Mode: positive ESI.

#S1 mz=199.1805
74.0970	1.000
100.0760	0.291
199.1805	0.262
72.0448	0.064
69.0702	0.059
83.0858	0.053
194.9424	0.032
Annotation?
Likely formula C11H22N2O ([M+H]+, ion C11H23N2O+). Elutes at 203 s.
Annotated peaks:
  199.1805: C11H23N2O+ (precursor)
  100.0760: C5H10NO+
  83.0858: C6H11+
  74.0970: C4H12N+
  72.0448: C3H6NO+
  69.0702: C5H9+
Possible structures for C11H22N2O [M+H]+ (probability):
  3-cyclohexyl-1,1-diethylurea, CCN(CC)C(=O)NC1CCCCC1 20%
  something else 80%

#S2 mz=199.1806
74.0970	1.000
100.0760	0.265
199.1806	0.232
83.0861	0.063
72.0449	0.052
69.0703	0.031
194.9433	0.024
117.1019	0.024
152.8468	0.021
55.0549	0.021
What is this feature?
Ion formula C11H23N2O+; adduct and structure open. May be an in-source fragment. Elutes at 190 s.
Annotated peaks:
  199.1806: C11H23N2O+ (precursor)
  100.0760: C5H10NO+
  83.0861: C6H11+
  74.0970: C4H12N+
  72.0449: C3H6NO+

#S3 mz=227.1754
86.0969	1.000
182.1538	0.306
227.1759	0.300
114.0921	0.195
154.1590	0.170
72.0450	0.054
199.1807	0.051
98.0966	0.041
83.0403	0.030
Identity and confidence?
Ion formula C12H23N2O2+; adduct and structure open. Likely class: Carboxylic acids and derivatives. Elutes at 193 s.
Annotated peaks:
  227.1759: C12H23N2O2+ (precursor)
  199.1807: C11H23N2O+
  182.1538: C11H20NO+
  154.1590: C10H20N+
  114.0921: C6H12NO+
  98.0966: C6H12N+
  86.0969: C5H12N+
  72.0450: C3H6NO+

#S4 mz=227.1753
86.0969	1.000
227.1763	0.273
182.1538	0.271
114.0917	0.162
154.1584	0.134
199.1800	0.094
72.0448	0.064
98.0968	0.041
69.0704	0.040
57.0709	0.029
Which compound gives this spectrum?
Ion formula C12H23N2O2+; adduct and structure open. Elutes at 188 s.
Annotated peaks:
  227.1763: C12H23N2O2+ (precursor)
  199.1800: C11H23N2O+
  182.1538: C11H20NO+
  154.1584: C10H20N+
  114.0917: C6H12NO+
  98.0968: C6H12N+
  86.0969: C5H12N+
  72.0448: C3H6NO+
  69.0704: C5H9+

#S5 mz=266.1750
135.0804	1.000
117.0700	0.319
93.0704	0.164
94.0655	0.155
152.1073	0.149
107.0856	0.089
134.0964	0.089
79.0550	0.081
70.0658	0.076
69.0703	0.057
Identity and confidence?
Ion formula C15H24NO3+; adduct and structure open. Elutes at 186 s.
Annotated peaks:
  152.1073: C9H14NO+
  135.0804: C9H11O+
  134.0964: C9H12N+
  117.0700: C9H9+
  107.0856: C8H11+
  94.0655: C6H8N+
  93.0704: C7H9+
  79.0550: C6H7+
  70.0658: C4H8N+
  69.0703: C5H9+

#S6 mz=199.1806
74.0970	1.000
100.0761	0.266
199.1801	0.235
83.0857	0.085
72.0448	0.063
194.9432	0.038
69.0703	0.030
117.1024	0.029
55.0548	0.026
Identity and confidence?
Likely formula C11H22N2O ([M+H]+, ion C11H23N2O+). Likely class: Organic carbonic acids and derivatives. Elutes at 208 s.
Annotated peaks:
  199.1801: C11H23N2O+ (precursor)
  100.0761: C5H10NO+
  83.0857: C6H11+
  74.0970: C4H12N+
  72.0448: C3H6NO+
Possible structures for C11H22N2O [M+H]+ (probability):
  3-cyclohexyl-1,1-diethylurea, CCN(CC)C(=O)NC1CCCCC1 20%
  something else 80%

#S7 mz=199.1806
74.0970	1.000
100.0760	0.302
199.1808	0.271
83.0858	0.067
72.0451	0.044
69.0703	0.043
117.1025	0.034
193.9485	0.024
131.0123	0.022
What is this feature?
Likely formula C11H22N2O ([M+H]+, ion C11H23N2O+). Likely class: Organic carbonic acids and derivatives. Elutes at 213 s.
Annotated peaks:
  199.1808: C11H23N2O+ (precursor)
  100.0760: C5H10NO+
  83.0858: C6H11+
  74.0970: C4H12N+
  72.0451: C3H6NO+
  69.0703: C5H9+
Possible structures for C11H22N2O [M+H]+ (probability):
  3-cyclohexyl-1,1-diethylurea, CCN(CC)C(=O)NC1CCCCC1 20%
  something else 80%

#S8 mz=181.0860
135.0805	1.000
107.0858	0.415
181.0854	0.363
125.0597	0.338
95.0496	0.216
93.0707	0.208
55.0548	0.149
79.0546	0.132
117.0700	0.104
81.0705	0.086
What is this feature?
Ion formula C10H13O3+; adduct and structure open. Elutes at 209 s.
Annotated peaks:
  181.0854: C10H13O3+ (precursor)
  135.0805: C9H11O+
  125.0597: C7H9O2+
  117.0700: C9H9+
  107.0858: C8H11+
  95.0496: C6H7O+
  93.0707: C7H9+
  81.0705: C6H9+
  79.0546: C6H7+
  55.0548: C4H7+

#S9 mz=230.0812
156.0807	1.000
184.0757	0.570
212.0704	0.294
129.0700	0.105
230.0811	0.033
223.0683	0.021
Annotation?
Formula only (level 4): C13H11NO3, [M+H]+. Elutes at 195 s.
Annotated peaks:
  230.0811: C13H12NO3+ (precursor)
  212.0704: C13H10NO2+
  184.0757: C12H10NO+
  156.0807: C11H10N+
  129.0700: C10H9+

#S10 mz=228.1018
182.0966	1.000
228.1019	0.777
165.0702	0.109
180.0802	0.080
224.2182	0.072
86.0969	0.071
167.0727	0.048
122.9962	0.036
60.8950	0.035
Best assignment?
Ion formula C14H14NO2+; adduct and structure open. Elutes at 203 s.
Annotated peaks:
  228.1019: C14H14NO2+ (precursor)
  182.0966: C13H12N+
  180.0802: C13H10N+
  165.0702: C13H9+

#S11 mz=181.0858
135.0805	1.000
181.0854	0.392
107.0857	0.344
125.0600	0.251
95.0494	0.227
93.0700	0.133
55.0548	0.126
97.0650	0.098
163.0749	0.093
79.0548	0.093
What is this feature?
Ion formula C10H13O3+; adduct and structure open. Elutes at 198 s.
Annotated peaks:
  181.0854: C10H13O3+ (precursor)
  163.0749: C10H11O2+
  135.0805: C9H11O+
  125.0600: C7H9O2+
  107.0857: C8H11+
  97.0650: C6H9O+
  95.0494: C6H7O+
  93.0700: C7H9+
  79.0548: C6H7+
  55.0548: C4H7+

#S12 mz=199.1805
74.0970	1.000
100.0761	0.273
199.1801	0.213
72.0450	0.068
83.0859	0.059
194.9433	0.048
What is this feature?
Ion formula C11H23N2O+; adduct and structure open. May be an in-source fragment. Elutes at 195 s.
Annotated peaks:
  199.1801: C11H23N2O+ (precursor)
  100.0761: C5H10NO+
  83.0859: C6H11+
  74.0970: C4H12N+
  72.0450: C3H6NO+

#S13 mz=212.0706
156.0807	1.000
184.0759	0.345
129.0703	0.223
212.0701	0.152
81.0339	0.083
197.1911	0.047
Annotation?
The ion is best explained as C13H10NO2+. Co-elutes with S9, which gives this ion as a fragment: possibly formed in the source. Elutes at 196 s.
Annotated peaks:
  212.0701: C13H10NO2+ (precursor)
  184.0759: C12H10NO+
  156.0807: C11H10N+
  129.0703: C10H9+
  81.0339: C5H5O+

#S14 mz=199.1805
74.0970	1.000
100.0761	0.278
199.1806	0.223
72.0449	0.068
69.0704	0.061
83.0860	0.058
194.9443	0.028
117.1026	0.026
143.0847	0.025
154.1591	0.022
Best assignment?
Ion formula C11H23N2O+; adduct and structure open. May be an in-source fragment. Elutes at 184 s.
Annotated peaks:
  199.1806: C11H23N2O+ (precursor)
  100.0761: C5H10NO+
  83.0860: C6H11+
  74.0970: C4H12N+
  72.0449: C3H6NO+
  69.0704: C5H9+

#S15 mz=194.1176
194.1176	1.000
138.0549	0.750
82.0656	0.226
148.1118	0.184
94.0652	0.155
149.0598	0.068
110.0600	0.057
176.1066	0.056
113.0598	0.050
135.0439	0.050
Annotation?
Ion formula C11H16NO2+; adduct and structure open. May be an in-source fragment. Elutes at 184 s.
Annotated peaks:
  194.1176: C11H16NO2+ (precursor)
  176.1066: C11H14NO+
  149.0598: C9H9O2+
  148.1118: C10H14N+
  138.0549: C7H8NO2+
  135.0439: C8H7O2+
  113.0598: C6H9O2+
  110.0600: C6H8NO+
  94.0652: C6H8N+
  82.0656: C5H8N+

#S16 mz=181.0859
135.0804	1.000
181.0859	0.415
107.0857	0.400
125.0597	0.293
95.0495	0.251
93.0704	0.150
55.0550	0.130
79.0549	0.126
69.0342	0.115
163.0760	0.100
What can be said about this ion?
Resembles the [M+H]+ spectrum of Terrein (CCCC1CC(=O)C(=O)C1=O, m/z 155.0703); the precursor differs by +C2H2. Formula C10H12O3, [M+H]+. The scaffold is a hypothesis. Elutes at 204 s.
Annotated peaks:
  181.0859: C10H13O3+ (precursor)
  163.0760: C10H11O2+
  135.0804: C9H11O+
  107.0857: C8H11+
  95.0495: C6H7O+
  93.0704: C7H9+
  79.0549: C6H7+
  69.0342: C4H5O+
  55.0550: C4H7+

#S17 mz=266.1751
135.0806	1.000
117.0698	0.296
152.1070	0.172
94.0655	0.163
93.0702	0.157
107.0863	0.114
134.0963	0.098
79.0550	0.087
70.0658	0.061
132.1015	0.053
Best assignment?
Ion formula C15H24NO3+; adduct and structure open. Elutes at 205 s.
Annotated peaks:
  152.1070: C9H14NO+
  135.0806: C9H11O+
  134.0963: C9H12N+
  132.1015: C6H14NO2+
  117.0698: C9H9+
  107.0863: C8H11+
  94.0655: C6H8N+
  93.0702: C7H9+
  79.0550: C6H7+
  70.0658: C4H8N+

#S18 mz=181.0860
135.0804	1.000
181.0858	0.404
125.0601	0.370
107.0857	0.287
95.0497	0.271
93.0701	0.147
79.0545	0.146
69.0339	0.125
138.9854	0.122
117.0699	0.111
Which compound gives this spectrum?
Ion formula C10H13O3+; adduct and structure open. Elutes at 192 s.
Annotated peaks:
  181.0858: C10H13O3+ (precursor)
  135.0804: C9H11O+
  125.0601: C7H9O2+
  117.0699: C9H9+
  107.0857: C8H11+
  95.0497: C6H7O+
  93.0701: C7H9+
  79.0545: C6H7+
  69.0339: C4H5O+

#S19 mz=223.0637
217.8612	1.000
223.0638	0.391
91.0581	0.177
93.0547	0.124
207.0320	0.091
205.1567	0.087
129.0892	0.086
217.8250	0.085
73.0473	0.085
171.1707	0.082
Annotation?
No annotation. Elutes at 191 s.

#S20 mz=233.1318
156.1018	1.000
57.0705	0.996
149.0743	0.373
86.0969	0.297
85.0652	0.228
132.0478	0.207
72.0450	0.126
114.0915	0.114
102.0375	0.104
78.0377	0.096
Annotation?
Likely formula C10H20N2O2S ([M+H]+, ion C10H21N2O2S+). Elutes at 196 s.
Annotated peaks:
  156.1018: C8H14NO2+
  149.0743: C5H13N2OS+
  132.0478: C5H10NOS+
  114.0915: C6H12NO+
  102.0375: C4H8NS+
  86.0969: C5H12N+
  85.0652: C5H9O+
  78.0377: C2H8NS+
  72.0450: C3H6NO+
  57.0705: C4H9+
Possible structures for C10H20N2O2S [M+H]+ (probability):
  CCC(C)C(=O)NCCC(=O)NCCS (in silico) 15%
  something else 85%

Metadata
Listed for the study as a whole: Botrytis cinerea, Bacillus subtilis
Acquired on: Q Exactive HF
Method: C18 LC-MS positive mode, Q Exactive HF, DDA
Study: Botrytis-Bacillus - Interaction
MassIVE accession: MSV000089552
